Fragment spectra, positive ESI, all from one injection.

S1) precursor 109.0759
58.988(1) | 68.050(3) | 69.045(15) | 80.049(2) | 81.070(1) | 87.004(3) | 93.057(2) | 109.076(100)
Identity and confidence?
Ion formula C6H9N2+; adduct and structure open. Elutes at 13.7 min.
Peak formulas, by exact mass: 109.076 C6H9N2+ precursor; 93.057 C6H7N+•; 80.049 C5H6N+ loss of CH3N; 69.045 C3H5N2+ loss of C3H4; 68.050 C4H6N+ loss of C2H3N

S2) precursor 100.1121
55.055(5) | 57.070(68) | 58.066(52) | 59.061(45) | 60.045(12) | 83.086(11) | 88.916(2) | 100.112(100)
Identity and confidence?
Ion C6H14N+, likely [M+H]+ of C6H13N; structure open. Elutes at 13.3 min.
Peak formulas, by exact mass: 100.112 C6H14N+ precursor; 83.086 C6H11+ loss of NH3; 58.066 C3H8N+ loss of C3H6; 57.070 C4H9+ loss of C2H5N; 55.055 C4H7+ loss of C2H7N

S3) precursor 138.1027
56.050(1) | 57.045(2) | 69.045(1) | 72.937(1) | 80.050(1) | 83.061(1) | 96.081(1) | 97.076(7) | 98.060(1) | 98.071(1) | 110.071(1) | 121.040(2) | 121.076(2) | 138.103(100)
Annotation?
Ion formula C7H12N3+; adduct and structure open. Elutes at 13.8 min.
Peak formulas, by exact mass: 138.103 C7H12N3+ precursor; 121.076 C7H9N2+ loss of NH3; 110.071 C5H8N3+ loss of C2H4; 98.071 C4H8N3+ loss of C3H4; 97.076 C5H9N2+ loss of C2H3N; 96.081 C6H10N+ loss of CH2N2; 83.061 C4H7N2+ loss of C3H5N; 80.050 C5H6N+ loss of C2H6N2; 69.045 C3H5N2+ loss of C4H7N; 57.045 C2H5N2+ loss of C5H7N; 56.050 C3H6N+ loss of C4H6N2

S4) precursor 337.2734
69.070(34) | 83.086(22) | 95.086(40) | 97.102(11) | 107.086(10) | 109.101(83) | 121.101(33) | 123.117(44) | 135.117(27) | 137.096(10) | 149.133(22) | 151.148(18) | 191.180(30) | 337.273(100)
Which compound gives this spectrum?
Ion formula C21H37O3+; adduct and structure open. Elutes at 10.6 min.
Peak formulas, by exact mass: 337.273 C21H37O3+ precursor; 191.180 C14H23+ loss of C7H14O3; 151.148 C11H19+ loss of C10H18O3; 149.133 C11H17+ loss of C10H20O3; 137.096 C9H13O+; 135.117 C10H15+; 123.117 C9H15+; 121.101 C9H13+; 109.101 C8H13+; 107.086 C8H11+; 97.102 C7H13+; 95.086 C7H11+; 83.086 C6H11+; 69.070 C5H9+

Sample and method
Instrument: Q Exactive
Study design: Fecal metabolomics of rats on a control or prebiotic diet, housed under normal light-dark cycles (NLD) or chronic disruption of rhythms (CDR), with sleep disruption (SD) or home cage (HC) conditions. The study asks how diet and circadian disruption change the gut metabolome.
Sample: run type: blank
Dataset: ONR Primary - Rat - fecal
